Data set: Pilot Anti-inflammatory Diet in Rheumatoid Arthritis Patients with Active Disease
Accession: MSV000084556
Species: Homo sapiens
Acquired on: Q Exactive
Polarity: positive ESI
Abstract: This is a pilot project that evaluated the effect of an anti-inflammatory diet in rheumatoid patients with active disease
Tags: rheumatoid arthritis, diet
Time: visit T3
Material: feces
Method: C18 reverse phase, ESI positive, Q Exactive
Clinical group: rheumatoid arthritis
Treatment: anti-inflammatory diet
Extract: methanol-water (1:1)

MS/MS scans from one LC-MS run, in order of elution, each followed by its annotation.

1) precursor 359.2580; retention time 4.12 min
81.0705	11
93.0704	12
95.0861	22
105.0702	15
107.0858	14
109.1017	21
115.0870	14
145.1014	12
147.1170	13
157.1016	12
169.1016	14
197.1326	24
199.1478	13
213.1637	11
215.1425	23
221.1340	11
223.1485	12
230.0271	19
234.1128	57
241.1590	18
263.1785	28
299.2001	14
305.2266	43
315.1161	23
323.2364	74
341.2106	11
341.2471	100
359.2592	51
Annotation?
Composition C23H35O3+; not identified further. Likely class: Steroids and steroid derivatives.
Peak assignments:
  81.0705 = C6H9+
  93.0704 = C7H9+
  95.0861 = C7H11+
  105.0702 = C8H9+
  107.0858 = C8H11+
  109.1017 = C8H13+
  145.1014 = C11H13+
  147.1170 = C11H15+
  157.1016 = C12H13+
  169.1016 = C13H13+ (loss of C10H22O3)
  197.1326 = C15H17+ (loss of C8H18O3)
  199.1478 = C15H19+ (loss of C8H16O3)
  213.1637 = C16H21+ (loss of C7H14O3)
  215.1425 = C15H19O+ (loss of C8H16O2)
  241.1590 = C17H21O+ (loss of C6H14O2)
  299.2001 = C20H27O2+ (loss of C3H8O)
  305.2266 = C23H29+ (loss of 3 H2O)
  323.2364 = C23H31O+ (loss of 2 H2O)
  341.2471 = C23H33O2+ (loss of H2O)
  359.2592 = C23H35O3+ precursor

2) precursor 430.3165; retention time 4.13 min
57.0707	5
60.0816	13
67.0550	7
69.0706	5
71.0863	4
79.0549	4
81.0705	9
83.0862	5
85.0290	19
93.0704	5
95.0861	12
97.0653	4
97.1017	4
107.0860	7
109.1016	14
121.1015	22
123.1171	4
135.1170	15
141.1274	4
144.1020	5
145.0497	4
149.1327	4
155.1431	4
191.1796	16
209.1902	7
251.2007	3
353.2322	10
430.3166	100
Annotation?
Level 3: CAR 16:1;O2 | C23H43NO6 | [M+H]+.
Peak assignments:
  57.0707 = C4H9+
  60.0816 = C3H10N+
  67.0550 = C5H7+
  69.0706 = C5H9+
  71.0863 = C5H11+
  79.0549 = C6H7+
  81.0705 = C6H9+
  83.0862 = C6H11+
  85.0290 = C4H5O2+
  93.0704 = C7H9+
  95.0861 = C7H11+
  97.0653 = C6H9O+
  97.1017 = C7H13+
  107.0860 = C8H11+
  109.1016 = C8H13+
  121.1015 = C9H13+
  123.1171 = C9H15+
  135.1170 = C10H15+
  141.1274 = C9H17O+
  144.1020 = C7H14NO2+
  145.0497 = C6H9O4+
  149.1327 = C11H17+
  155.1431 = C10H19O+
  191.1796 = C14H23+
  209.1902 = C14H25O+
  251.2007 = C16H27O2+ (loss of C7H17NO4)
  353.2322 = C20H33O5+ (loss of C3H11NO)
  430.3166 = C23H44NO6+ precursor

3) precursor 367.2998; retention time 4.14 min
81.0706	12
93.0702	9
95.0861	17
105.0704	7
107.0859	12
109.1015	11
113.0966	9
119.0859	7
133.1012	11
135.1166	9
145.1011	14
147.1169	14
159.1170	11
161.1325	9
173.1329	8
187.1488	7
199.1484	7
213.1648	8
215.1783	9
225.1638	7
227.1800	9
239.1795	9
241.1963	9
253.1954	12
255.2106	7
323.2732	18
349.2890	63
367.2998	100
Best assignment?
Composition C26H39O+; not identified further. Likely class: Steroids and steroid derivatives.
Peak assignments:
  81.0706 = C6H9+
  93.0702 = C7H9+
  95.0861 = C7H11+
  105.0704 = C8H9+
  107.0859 = C8H11+
  109.1015 = C8H13+
  113.0966 = C7H13O+
  119.0859 = C9H11+
  133.1012 = C10H13+
  135.1166 = C10H15+
  145.1011 = C11H13+
  147.1169 = C11H15+
  159.1170 = C12H15+
  161.1325 = C12H17+
  173.1329 = C13H17+ (loss of C13H22O)
  187.1488 = C14H19+ (loss of C12H20O)
  199.1484 = C15H19+ (loss of C11H20O)
  213.1648 = C16H21+ (loss of C10H18O)
  225.1638 = C17H21+ (loss of C9H18O)
  227.1800 = C17H23+ (loss of C9H16O)
  239.1795 = C18H23+ (loss of C8H16O)
  241.1963 = C18H25+ (loss of C8H14O)
  253.1954 = C19H25+ (loss of C7H14O)
  255.2106 = C19H27+ (loss of C7H12O)
  323.2732 = C24H35+ (loss of C2H4O)
  349.2890 = C26H37+ (loss of H2O)
  367.2998 = C26H39O+ precursor

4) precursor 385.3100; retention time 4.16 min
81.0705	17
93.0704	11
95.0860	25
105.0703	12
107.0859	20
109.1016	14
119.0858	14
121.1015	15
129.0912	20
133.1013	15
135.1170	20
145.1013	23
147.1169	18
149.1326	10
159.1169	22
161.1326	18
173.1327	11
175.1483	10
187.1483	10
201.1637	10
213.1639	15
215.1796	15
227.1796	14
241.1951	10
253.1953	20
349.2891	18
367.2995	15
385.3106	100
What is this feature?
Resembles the [M+H-H2O]+ spectrum of 24-oxocholesterol (LMST01010133) (CC(C)C(=O)CCC(C)C1CCC2C3CC=C4CC(O)CCC4(C)C3CCC12C, m/z 383.3308); the precursor differs by +O -CH2. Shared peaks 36, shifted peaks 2. That gives C26H41O2+. Treat the relationship as a lead only.
Peak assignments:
  81.0705 = C6H9+
  93.0704 = C7H9+
  95.0860 = C7H11+
  105.0703 = C8H9+
  107.0859 = C8H11+
  109.1016 = C8H13+
  119.0858 = C9H11+
  121.1015 = C9H13+
  129.0912 = C7H13O2+
  133.1013 = C10H13+
  135.1170 = C10H15+
  145.1013 = C11H13+
  147.1169 = C11H15+
  149.1326 = C11H17+
  159.1169 = C12H15+
  161.1326 = C12H17+
  173.1327 = C13H17+
  175.1483 = C13H19+
  187.1483 = C14H19+ (loss of C12H22O2)
  201.1637 = C15H21+ (loss of C11H20O2)
  213.1639 = C16H21+ (loss of C10H20O2)
  215.1796 = C16H23+ (loss of C10H18O2)
  253.1953 = C19H25+ (loss of C7H16O2)
  367.2995 = C26H39O+ (loss of H2O)
  385.3106 = C26H41O2+ precursor

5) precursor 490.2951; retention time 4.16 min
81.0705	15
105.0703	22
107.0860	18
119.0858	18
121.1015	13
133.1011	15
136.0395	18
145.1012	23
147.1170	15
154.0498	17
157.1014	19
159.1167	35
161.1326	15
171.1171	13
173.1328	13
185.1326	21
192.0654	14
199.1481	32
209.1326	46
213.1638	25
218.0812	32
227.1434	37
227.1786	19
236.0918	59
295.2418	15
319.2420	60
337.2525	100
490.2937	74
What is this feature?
Tentative composition C31H40NO4+. Another ion of the same compound would help confirm this.
Peak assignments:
  81.0705 = C6H9+
  105.0703 = C8H9+
  107.0860 = C8H11+
  119.0858 = C9H11+
  121.1015 = C9H13+
  133.1011 = C10H13+
  136.0395 = C7H6NO2+
  145.1012 = C11H13+
  147.1170 = C11H15+
  154.0498 = C7H8NO3+
  157.1014 = C12H13+
  159.1167 = C12H15+
  161.1326 = C12H17+
  171.1171 = C13H15+
  173.1328 = C13H17+
  185.1326 = C14H17+
  192.0654 = C10H10NO3+
  199.1481 = C15H19+
  209.1326 = C16H17+
  213.1638 = C16H21+
  218.0812 = C12H12NO3+
  227.1434 = C16H19O+
  236.0918 = C12H14NO4+
  295.2418 = C22H31+ (loss of C9H9NO4)
  319.2420 = C24H31+ (loss of C7H9NO4)
  337.2525 = C24H33O+ (loss of C7H7NO3)
  490.2937 = C31H40NO4+ precursor

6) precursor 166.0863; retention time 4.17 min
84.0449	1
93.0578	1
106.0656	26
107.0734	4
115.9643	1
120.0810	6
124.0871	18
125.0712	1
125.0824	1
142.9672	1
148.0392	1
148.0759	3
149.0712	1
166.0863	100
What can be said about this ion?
Likely formula C9H11NO2 ([M+H]+, ion C9H12NO2+).
Peak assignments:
  106.0656 = C7H8N+ (loss of C2H4O2)
  107.0734 = C7H9N+•
  120.0810 = C8H10N+ (loss of CH2O2)
  148.0759 = C9H10NO+ (loss of H2O)
  166.0863 = C9H12NO2+ precursor
Chance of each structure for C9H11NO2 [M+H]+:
  3-(3-aminophenyl)propanoic acid, Nc1cccc(CCC(=O)O)c1, p=0.22
  3-(4-Aminophenyl)propionic acid, Nc1ccc(CCC(=O)O)cc1, p=0.04
  none of these, p=0.74

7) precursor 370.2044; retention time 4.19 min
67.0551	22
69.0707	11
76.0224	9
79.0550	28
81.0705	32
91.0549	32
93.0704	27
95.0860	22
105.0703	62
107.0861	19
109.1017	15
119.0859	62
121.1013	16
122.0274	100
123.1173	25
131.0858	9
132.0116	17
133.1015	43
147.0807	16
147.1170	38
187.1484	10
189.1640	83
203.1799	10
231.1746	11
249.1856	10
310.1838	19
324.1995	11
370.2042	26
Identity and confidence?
Likely formula C19H31NO4S ([M+H]+, ion C19H32NO4S+).
Peak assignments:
  67.0551 = C5H7+
  69.0707 = C5H9+
  76.0224 = C2H6NS+
  79.0550 = C6H7+
  81.0705 = C6H9+
  91.0549 = C7H7+
  93.0704 = C7H9+
  95.0860 = C7H11+
  105.0703 = C8H9+
  107.0861 = C8H11+
  109.1017 = C8H13+
  119.0859 = C9H11+
  121.1013 = C9H13+
  122.0274 = C3H8NO2S+
  123.1173 = C9H15+
  131.0858 = C10H11+
  132.0116 = C4H6NO2S+
  133.1015 = C10H13+
  147.0807 = C10H11O+
  147.1170 = C11H15+
  187.1484 = C14H19+ (loss of C5H13NO4S)
  189.1640 = C14H21+ (loss of C5H11NO4S)
  203.1799 = C15H23+ (loss of C4H9NO4S)
  231.1746 = C16H23O+ (loss of C3H9NO3S)
  249.1856 = C16H25O2+ (loss of C3H7NO2S)
  310.1838 = C17H28NO2S+ (loss of C2H4O2)
  324.1995 = C18H30NO2S+ (loss of CH2O2)
  370.2042 = C19H32NO4S+ precursor
Chance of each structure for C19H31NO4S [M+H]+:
  CCCCCCCC=CC=CC=CC(CC(=O)O)SCC(N)C(=O)O (in silico), p=0.14
  none of these, p=0.86

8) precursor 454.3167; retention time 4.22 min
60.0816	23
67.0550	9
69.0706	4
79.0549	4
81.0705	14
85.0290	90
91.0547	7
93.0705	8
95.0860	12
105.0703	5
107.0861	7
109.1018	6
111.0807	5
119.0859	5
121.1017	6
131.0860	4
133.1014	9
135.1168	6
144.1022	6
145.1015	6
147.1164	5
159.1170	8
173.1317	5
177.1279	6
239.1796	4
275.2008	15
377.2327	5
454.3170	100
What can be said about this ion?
acylcarnitine; CAR 18:3;O2; C25H43NO6; [M+H]+.
Peak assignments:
  60.0816 = C3H10N+
  67.0550 = C5H7+
  69.0706 = C5H9+
  79.0549 = C6H7+
  81.0705 = C6H9+
  85.0290 = C4H5O2+
  91.0547 = C7H7+
  93.0705 = C7H9+
  95.0860 = C7H11+
  105.0703 = C8H9+
  107.0861 = C8H11+
  109.1018 = C8H13+
  111.0807 = C7H11O+
  119.0859 = C9H11+
  121.1017 = C9H13+
  131.0860 = C10H11+
  133.1014 = C10H13+
  135.1168 = C10H15+
  144.1022 = C7H14NO2+
  145.1015 = C11H13+
  147.1164 = C11H15+
  159.1170 = C12H15+
  177.1279 = C12H17O+
  239.1796 = C18H23+
  275.2008 = C18H27O2+ (loss of C7H17NO4)
  377.2327 = C22H33O5+ (loss of C3H11NO)
  454.3170 = C25H44NO6+ precursor

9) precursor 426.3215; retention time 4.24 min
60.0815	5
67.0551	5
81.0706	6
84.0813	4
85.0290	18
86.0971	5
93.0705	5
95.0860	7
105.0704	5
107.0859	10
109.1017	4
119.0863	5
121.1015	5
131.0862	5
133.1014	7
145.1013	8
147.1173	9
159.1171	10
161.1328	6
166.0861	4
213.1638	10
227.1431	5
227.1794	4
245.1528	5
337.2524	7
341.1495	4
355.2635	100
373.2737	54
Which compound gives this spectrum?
Composition C24H44NO5+; not identified further. Likely class: Steroids and steroid derivatives.
Peak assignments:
  67.0551 = C5H7+
  81.0706 = C6H9+
  85.0290 = C4H5O2+
  93.0705 = C7H9+
  95.0860 = C7H11+
  105.0704 = C8H9+
  107.0859 = C8H11+
  109.1017 = C8H13+
  119.0863 = C9H11+
  121.1015 = C9H13+
  131.0862 = C10H11+
  133.1014 = C10H13+
  145.1013 = C11H13+
  147.1173 = C11H15+
  159.1171 = C12H15+
  161.1328 = C12H17+
  213.1638 = C16H21+
  227.1431 = C16H19O+ (loss of C8H25NO4)
  227.1794 = C17H23+ (loss of C7H21NO5)
  337.2524 = C24H33O+ (loss of H11NO4)
  355.2635 = C24H35O2+ (loss of H9NO3)
  373.2737 = C24H37O3+ (loss of 2 H2O + NH3)

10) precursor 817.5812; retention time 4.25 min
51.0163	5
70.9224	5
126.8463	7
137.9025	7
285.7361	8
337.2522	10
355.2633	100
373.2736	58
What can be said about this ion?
Composition C48H81O10+; not identified further. Likely class: Steroids and steroid derivatives.
Peak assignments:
  337.2522 = C24H33O+
  355.2633 = C24H35O2+
  373.2736 = C24H37O3+
Chance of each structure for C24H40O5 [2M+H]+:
  cholic acid, CC(CCC(=O)O)C1CCC2C3C(O)CC4CC(O)CCC4(C)C3CC(O)C12C, p=0.30
  none of these, p=0.70

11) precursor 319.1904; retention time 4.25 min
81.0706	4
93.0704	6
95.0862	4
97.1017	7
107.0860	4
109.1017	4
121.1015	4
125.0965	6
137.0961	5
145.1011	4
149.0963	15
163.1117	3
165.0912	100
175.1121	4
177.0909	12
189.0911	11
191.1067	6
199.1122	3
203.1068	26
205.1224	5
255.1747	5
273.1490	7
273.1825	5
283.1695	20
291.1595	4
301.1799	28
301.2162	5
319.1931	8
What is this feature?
Composition C19H27O4+; not identified further.
Peak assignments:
  93.0704 = C7H9+
  95.0862 = C7H11+
  97.1017 = C7H13+
  109.1017 = C8H13+
  125.0965 = C8H13O+ (loss of C11H14O3)
  137.0961 = C9H13O+ (loss of C10H14O3)
  149.0963 = C10H13O+ (loss of C9H14O3)
  165.0912 = C10H13O2+ (loss of C9H14O2)
  175.1121 = C12H15O+ (loss of C7H12O3)
  177.0909 = C11H13O2+ (loss of C8H14O2)
  189.0911 = C12H13O2+ (loss of C7H14O2)
  191.1067 = C12H15O2+ (loss of C7H12O2)
  203.1068 = C13H15O2+ (loss of C6H12O2)
  205.1224 = C13H17O2+ (loss of C6H10O2)
  255.1747 = C18H23O+ (loss of CH2O2 + H2O)
  273.1490 = C17H21O3+ (loss of C2H6O)
  283.1695 = C19H23O2+ (loss of 2 H2O)
  291.1595 = C17H23O4+ (loss of C2H4)
  301.1799 = C19H25O3+ (loss of H2O)
  319.1931 = C19H27O4+ precursor

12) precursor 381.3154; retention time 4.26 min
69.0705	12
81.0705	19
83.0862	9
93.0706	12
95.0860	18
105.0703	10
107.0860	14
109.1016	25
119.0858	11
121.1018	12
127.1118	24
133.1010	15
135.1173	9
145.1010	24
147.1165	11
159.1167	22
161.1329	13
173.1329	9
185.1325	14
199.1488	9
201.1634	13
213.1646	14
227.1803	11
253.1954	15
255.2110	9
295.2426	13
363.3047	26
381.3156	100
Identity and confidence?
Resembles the [M+H-H2O]+ spectrum of 24-oxocholesterol (LMST01010133) (CC(C)C(=O)CCC(C)C1CCC2C3CC=C4CC(O)CCC4(C)C3CCC12C, m/z 383.3308); the precursor differs by -H2. 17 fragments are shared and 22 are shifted. That gives C27H41O+. The formula is firmer than the structure.
Peak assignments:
  69.0705 = C5H9+
  81.0705 = C6H9+
  83.0862 = C6H11+
  93.0706 = C7H9+
  95.0860 = C7H11+
  105.0703 = C8H9+
  107.0860 = C8H11+
  109.1016 = C8H13+
  119.0858 = C9H11+
  121.1018 = C9H13+
  127.1118 = C8H15O+
  133.1010 = C10H13+
  135.1173 = C10H15+
  145.1010 = C11H13+
  147.1165 = C11H15+
  159.1167 = C12H15+
  161.1329 = C12H17+
  173.1329 = C13H17+
  185.1325 = C14H17+ (loss of C13H24O)
  199.1488 = C15H19+ (loss of C12H22O)
  201.1634 = C15H21+ (loss of C12H20O)
  213.1646 = C16H21+ (loss of C11H20O)
  227.1803 = C17H23+ (loss of C10H18O)
  253.1954 = C19H25+ (loss of C8H16O)
  255.2110 = C19H27+ (loss of C8H14O)
  295.2426 = C22H31+ (loss of C5H10O)
  363.3047 = C27H39+ (loss of H2O)
  381.3156 = C27H41O+ precursor

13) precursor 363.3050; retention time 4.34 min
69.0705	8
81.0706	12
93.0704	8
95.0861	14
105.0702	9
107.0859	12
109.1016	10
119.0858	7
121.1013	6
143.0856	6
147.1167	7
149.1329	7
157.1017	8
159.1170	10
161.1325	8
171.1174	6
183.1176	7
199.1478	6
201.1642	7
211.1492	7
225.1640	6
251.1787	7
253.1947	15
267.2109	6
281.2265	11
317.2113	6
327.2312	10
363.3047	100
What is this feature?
Composition C27H39+; not identified further. Another ion of the same compound would help confirm this.
Peak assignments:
  69.0705 = C5H9+
  81.0706 = C6H9+
  93.0704 = C7H9+
  95.0861 = C7H11+
  105.0702 = C8H9+
  107.0859 = C8H11+
  109.1016 = C8H13+
  119.0858 = C9H11+
  121.1013 = C9H13+
  143.0856 = C11H11+
  147.1167 = C11H15+
  149.1329 = C11H17+
  157.1017 = C12H13+
  159.1170 = C12H15+
  161.1325 = C12H17+
  171.1174 = C13H15+ (loss of C14H24)
  183.1176 = C14H15+ (loss of C13H24)
  199.1478 = C15H19+ (loss of C12H20)
  201.1642 = C15H21+ (loss of C12H18)
  211.1492 = C16H19+ (loss of C11H20)
  225.1640 = C17H21+ (loss of C10H18)
  253.1947 = C19H25+ (loss of C8H14)
  267.2109 = C20H27+ (loss of C7H12)
  281.2265 = C21H29+ (loss of C6H10)
  363.3047 = C27H39+ precursor

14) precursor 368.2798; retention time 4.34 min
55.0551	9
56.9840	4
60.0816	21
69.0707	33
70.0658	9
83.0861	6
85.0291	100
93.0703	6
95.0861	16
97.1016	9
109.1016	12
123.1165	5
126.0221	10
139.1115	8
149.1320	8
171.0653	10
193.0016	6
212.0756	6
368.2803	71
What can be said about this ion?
Composition C21H38NO4+; not identified further. Likely class: Fatty Acyls.
Peak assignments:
  55.0551 = C4H7+
  60.0816 = C3H10N+
  69.0707 = C5H9+
  70.0658 = C4H8N+
  83.0861 = C6H11+
  85.0291 = C4H5O2+
  93.0703 = C7H9+
  95.0861 = C7H11+
  97.1016 = C7H13+
  109.1016 = C8H13+
  123.1165 = C9H15+
  139.1115 = C9H15O+
  149.1320 = C11H17+
  171.0653 = C8H11O4+ (loss of C13H27N)
  368.2803 = C21H38NO4+ precursor

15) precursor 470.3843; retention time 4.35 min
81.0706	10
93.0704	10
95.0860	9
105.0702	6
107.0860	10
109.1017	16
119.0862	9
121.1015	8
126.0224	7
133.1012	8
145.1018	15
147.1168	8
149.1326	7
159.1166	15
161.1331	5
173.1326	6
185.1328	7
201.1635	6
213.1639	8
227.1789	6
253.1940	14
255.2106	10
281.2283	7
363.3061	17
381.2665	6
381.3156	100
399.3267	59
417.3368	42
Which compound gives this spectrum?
Likely formula C27H48O5 ([M+NH4]+, ion C27H52NO5+). Likely class: Steroids and steroid derivatives.
Peak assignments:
  81.0706 = C6H9+
  93.0704 = C7H9+
  95.0860 = C7H11+
  105.0702 = C8H9+
  107.0860 = C8H11+
  109.1017 = C8H13+
  119.0862 = C9H11+
  121.1015 = C9H13+
  133.1012 = C10H13+
  145.1018 = C11H13+
  147.1168 = C11H15+
  149.1326 = C11H17+
  159.1166 = C12H15+
  161.1331 = C12H17+
  173.1326 = C13H17+
  185.1328 = C14H17+
  201.1635 = C15H21+
  213.1639 = C16H21+
  255.2106 = C19H27+
  381.3156 = C27H41O+ (loss of H11NO4)
  399.3267 = C27H43O2+ (loss of H9NO3)
  417.3368 = C27H45O3+ (loss of 2 H2O + NH3)
Chance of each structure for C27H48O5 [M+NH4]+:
  5beta-Bufol, CC(CCCC(C)(O)CO)C1CCC2C3C(O)CC4CC(O)CCC4(C)C3CC(O)C12C, p=0.14
  5b-Cholestane-3a,7a,12a,24,25-pentol, CC(CCC(O)C(C)(C)O)C1CCC2C3C(O)CC4CC(O)CCC4(C)C3CC(O)C12C, p=0.08
  5b-Cholestane-3a,7a,12a,23R,25-pentol, CC(CC(O)CC(C)(C)O)C1CCC2C3C(O)CC4CC(O)CCC4(C)C3CC(O)C12C, p=0.05
  5beta-cholestane-3alpha,7alpha,12alpha,24,26-pentol, CC(CO)C(O)CCC(C)C1CCC2C3C(O)CC4CC(O)CCC4(C)C3CC(O)C12C, p=0.04
  none of these, p=0.69

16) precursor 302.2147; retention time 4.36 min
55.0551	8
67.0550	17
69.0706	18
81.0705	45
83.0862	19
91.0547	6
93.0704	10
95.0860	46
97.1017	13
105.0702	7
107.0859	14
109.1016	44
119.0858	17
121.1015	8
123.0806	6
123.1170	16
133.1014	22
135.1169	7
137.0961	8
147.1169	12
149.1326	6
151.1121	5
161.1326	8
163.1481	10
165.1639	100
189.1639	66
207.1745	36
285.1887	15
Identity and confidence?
Tentative composition C16H32NO2S+.
Peak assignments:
  55.0551 = C4H7+
  67.0550 = C5H7+
  69.0706 = C5H9+
  81.0705 = C6H9+
  83.0862 = C6H11+
  91.0547 = C7H7+
  93.0704 = C7H9+
  95.0860 = C7H11+
  97.1017 = C7H13+
  105.0702 = C8H9+ (loss of C8H23NO2S)
  107.0859 = C8H11+ (loss of C8H21NO2S)
  109.1016 = C8H13+ (loss of C8H19NO2S)
  119.0858 = C9H11+ (loss of C7H21NO2S)
  121.1015 = C9H13+ (loss of C7H19NO2S)
  123.0806 = C8H11O+ (loss of C8H21NOS)
  123.1170 = C9H15+ (loss of C7H17NO2S)
  133.1014 = C10H13+ (loss of C6H19NO2S)
  135.1169 = C10H15+ (loss of C6H17NO2S)
  137.0961 = C9H13O+ (loss of C7H19NOS)
  147.1169 = C11H15+ (loss of C5H17NO2S)
  149.1326 = C11H17+ (loss of C5H15NO2S)
  151.1121 = C10H15O+ (loss of C6H17NOS)
  161.1326 = C12H17+ (loss of C4H15NO2S)
  163.1481 = C12H19+ (loss of C4H13NO2S)
  165.1639 = C12H21+ (loss of C4H11NO2S)
  189.1639 = C14H21+ (loss of C2H11NO2S)
  207.1745 = C14H23O+ (loss of C2H9NOS)
  285.1887 = C16H29O2S+ (loss of NH3)

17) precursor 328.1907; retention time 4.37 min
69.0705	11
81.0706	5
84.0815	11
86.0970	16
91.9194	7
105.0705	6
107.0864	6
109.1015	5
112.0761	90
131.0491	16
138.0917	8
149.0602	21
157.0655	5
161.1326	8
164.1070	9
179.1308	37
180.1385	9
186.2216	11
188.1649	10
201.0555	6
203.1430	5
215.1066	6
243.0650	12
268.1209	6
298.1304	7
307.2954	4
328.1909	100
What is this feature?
Composition C20H26NO3+; not identified further.
Peak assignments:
  69.0705 = C5H9+
  81.0706 = C6H9+
  84.0815 = C5H10N+
  86.0970 = C5H12N+
  105.0705 = C8H9+
  107.0864 = C8H11+
  109.1015 = C8H13+
  112.0761 = C6H10NO+
  131.0491 = C9H7O+ (loss of C11H19NO2)
  138.0917 = C8H12NO+ (loss of C12H14O2)
  149.0602 = C9H9O2+ (loss of C11H17NO)
  157.0655 = C11H9O+ (loss of C9H17NO2)
  161.1326 = C12H17+ (loss of C8H9NO3)
  164.1070 = C10H14NO+ (loss of C10H12O2)
  179.1308 = C11H17NO+•
  180.1385 = C11H18NO+ (loss of C9H8O2)
  201.0555 = C12H9O3+ (loss of C8H17N)
  203.1430 = C14H19O+ (loss of C6H7NO2)
  215.1066 = C14H15O2+ (loss of C6H11NO)
  328.1909 = C20H26NO3+ precursor

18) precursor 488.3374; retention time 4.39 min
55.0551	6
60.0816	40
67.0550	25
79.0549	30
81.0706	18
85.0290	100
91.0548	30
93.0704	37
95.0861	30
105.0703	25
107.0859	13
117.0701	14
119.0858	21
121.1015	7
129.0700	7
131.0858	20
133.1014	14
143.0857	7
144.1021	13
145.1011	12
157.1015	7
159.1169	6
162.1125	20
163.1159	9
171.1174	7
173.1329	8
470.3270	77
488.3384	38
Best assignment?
Likely formula C29H45NO5 ([M+H]+, ion C29H46NO5+). Likely class: Fatty Acyls.
Peak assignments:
  55.0551 = C4H7+
  60.0816 = C3H10N+
  67.0550 = C5H7+
  79.0549 = C6H7+
  81.0706 = C6H9+
  85.0290 = C4H5O2+
  91.0548 = C7H7+
  93.0704 = C7H9+
  95.0861 = C7H11+
  105.0703 = C8H9+
  107.0859 = C8H11+
  117.0701 = C9H9+
  119.0858 = C9H11+
  121.1015 = C9H13+
  129.0700 = C10H9+
  131.0858 = C10H11+
  133.1014 = C10H13+
  143.0857 = C11H11+
  144.1021 = C7H14NO2+
  145.1011 = C11H13+
  157.1015 = C12H13+
  159.1169 = C12H15+
  162.1125 = C7H16NO3+
  171.1174 = C13H15+
  173.1329 = C13H17+
  470.3270 = C29H44NO4+ (loss of H2O)
  488.3384 = C29H46NO5+ precursor

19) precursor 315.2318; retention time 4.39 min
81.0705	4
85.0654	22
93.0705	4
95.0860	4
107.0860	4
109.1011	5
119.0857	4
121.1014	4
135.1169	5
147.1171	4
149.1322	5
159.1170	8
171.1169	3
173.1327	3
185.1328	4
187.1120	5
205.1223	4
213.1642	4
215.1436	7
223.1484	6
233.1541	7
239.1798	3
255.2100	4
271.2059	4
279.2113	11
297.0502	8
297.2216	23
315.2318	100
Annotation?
Composition C21H31O2+; not identified further.
Peak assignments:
  81.0705 = C6H9+
  85.0654 = C5H9O+
  93.0705 = C7H9+
  95.0860 = C7H11+
  107.0860 = C8H11+
  109.1011 = C8H13+
  119.0857 = C9H11+ (loss of C12H20O2)
  121.1014 = C9H13+ (loss of C12H18O2)
  135.1169 = C10H15+ (loss of C11H16O2)
  147.1171 = C11H15+ (loss of C10H16O2)
  149.1322 = C11H17+ (loss of C10H14O2)
  159.1170 = C12H15+ (loss of C9H16O2)
  171.1169 = C13H15+ (loss of C8H16O2)
  173.1327 = C13H17+ (loss of C8H14O2)
  185.1328 = C14H17+ (loss of C7H14O2)
  187.1120 = C13H15O+ (loss of C8H16O)
  205.1223 = C13H17O2+ (loss of C8H14)
  213.1642 = C16H21+ (loss of C5H10O2)
  215.1436 = C15H19O+ (loss of C6H12O)
  233.1541 = C15H21O2+ (loss of C6H10)
  239.1798 = C18H23+ (loss of C3H8O2)
  271.2059 = C19H27O+ (loss of C2H4O)
  279.2113 = C21H27+ (loss of 2 H2O)
  297.2216 = C21H29O+ (loss of H2O)
  315.2318 = C21H31O2+ precursor

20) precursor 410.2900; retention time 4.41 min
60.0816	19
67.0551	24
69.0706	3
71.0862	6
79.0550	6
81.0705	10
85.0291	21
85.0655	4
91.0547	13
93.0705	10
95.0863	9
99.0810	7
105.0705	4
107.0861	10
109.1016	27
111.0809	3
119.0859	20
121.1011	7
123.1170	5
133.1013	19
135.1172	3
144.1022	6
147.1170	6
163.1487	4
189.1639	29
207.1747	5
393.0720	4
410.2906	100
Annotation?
[M+H]+ of CAR 16:3;O, C23H39NO5 (rule-based lipid annotation).
Peak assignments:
  60.0816 = C3H10N+
  67.0551 = C5H7+
  69.0706 = C5H9+
  71.0862 = C5H11+
  79.0550 = C6H7+
  81.0705 = C6H9+
  85.0291 = C4H5O2+
  85.0655 = C5H9O+
  91.0547 = C7H7+
  93.0705 = C7H9+
  95.0863 = C7H11+
  99.0810 = C6H11O+
  105.0705 = C8H9+
  107.0861 = C8H11+
  109.1016 = C8H13+
  111.0809 = C7H11O+
  119.0859 = C9H11+
  121.1011 = C9H13+
  123.1170 = C9H15+
  133.1013 = C10H13+
  135.1172 = C10H15+
  144.1022 = C7H14NO2+
  147.1170 = C11H15+
  163.1487 = C12H19+
  189.1639 = C14H21+
  207.1747 = C14H23O+
  410.2906 = C23H40NO5+ precursor

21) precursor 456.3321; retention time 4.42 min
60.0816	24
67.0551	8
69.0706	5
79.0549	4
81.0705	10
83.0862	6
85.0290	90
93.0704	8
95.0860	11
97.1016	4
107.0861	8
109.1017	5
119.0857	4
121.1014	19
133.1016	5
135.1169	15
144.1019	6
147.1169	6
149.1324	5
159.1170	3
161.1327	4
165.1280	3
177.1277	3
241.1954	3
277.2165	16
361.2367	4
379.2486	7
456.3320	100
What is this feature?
Lipid: CAR 18:2;O2 (C25H45NO6, [M+H]+).
Peak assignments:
  60.0816 = C3H10N+
  67.0551 = C5H7+
  69.0706 = C5H9+
  79.0549 = C6H7+
  81.0705 = C6H9+
  83.0862 = C6H11+
  85.0290 = C4H5O2+
  93.0704 = C7H9+
  95.0860 = C7H11+
  97.1016 = C7H13+
  107.0861 = C8H11+
  109.1017 = C8H13+
  121.1014 = C9H13+
  133.1016 = C10H13+
  135.1169 = C10H15+
  144.1019 = C7H14NO2+
  147.1169 = C11H15+
  149.1324 = C11H17+
  161.1327 = C12H17+
  277.2165 = C18H29O2+ (loss of C7H17NO4)
  361.2367 = C22H33O4+ (loss of C3H13NO2)
  379.2486 = C22H35O5+ (loss of C3H11NO)
  456.3320 = C25H46NO6+ precursor

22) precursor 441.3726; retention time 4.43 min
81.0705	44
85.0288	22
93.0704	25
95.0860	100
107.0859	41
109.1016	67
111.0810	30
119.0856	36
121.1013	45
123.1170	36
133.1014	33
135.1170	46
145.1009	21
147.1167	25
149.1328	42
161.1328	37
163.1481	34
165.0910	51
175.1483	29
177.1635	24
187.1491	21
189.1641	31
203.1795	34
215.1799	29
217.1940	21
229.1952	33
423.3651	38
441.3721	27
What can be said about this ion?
Composition C30H49O2+; not identified further. Likely class: Prenol lipids.
Peak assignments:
  81.0705 = C6H9+
  85.0288 = C4H5O2+
  93.0704 = C7H9+
  95.0860 = C7H11+
  107.0859 = C8H11+
  109.1016 = C8H13+
  111.0810 = C7H11O+
  119.0856 = C9H11+
  121.1013 = C9H13+
  123.1170 = C9H15+
  133.1014 = C10H13+
  135.1170 = C10H15+
  145.1009 = C11H13+
  147.1167 = C11H15+
  149.1328 = C11H17+
  161.1328 = C12H17+
  163.1481 = C12H19+
  165.0910 = C10H13O2+
  175.1483 = C13H19+
  177.1635 = C13H21+
  187.1491 = C14H19+
  189.1641 = C14H21+
  203.1795 = C15H23+
  215.1799 = C16H23+
  229.1952 = C17H25+
  441.3721 = C30H49O2+ precursor
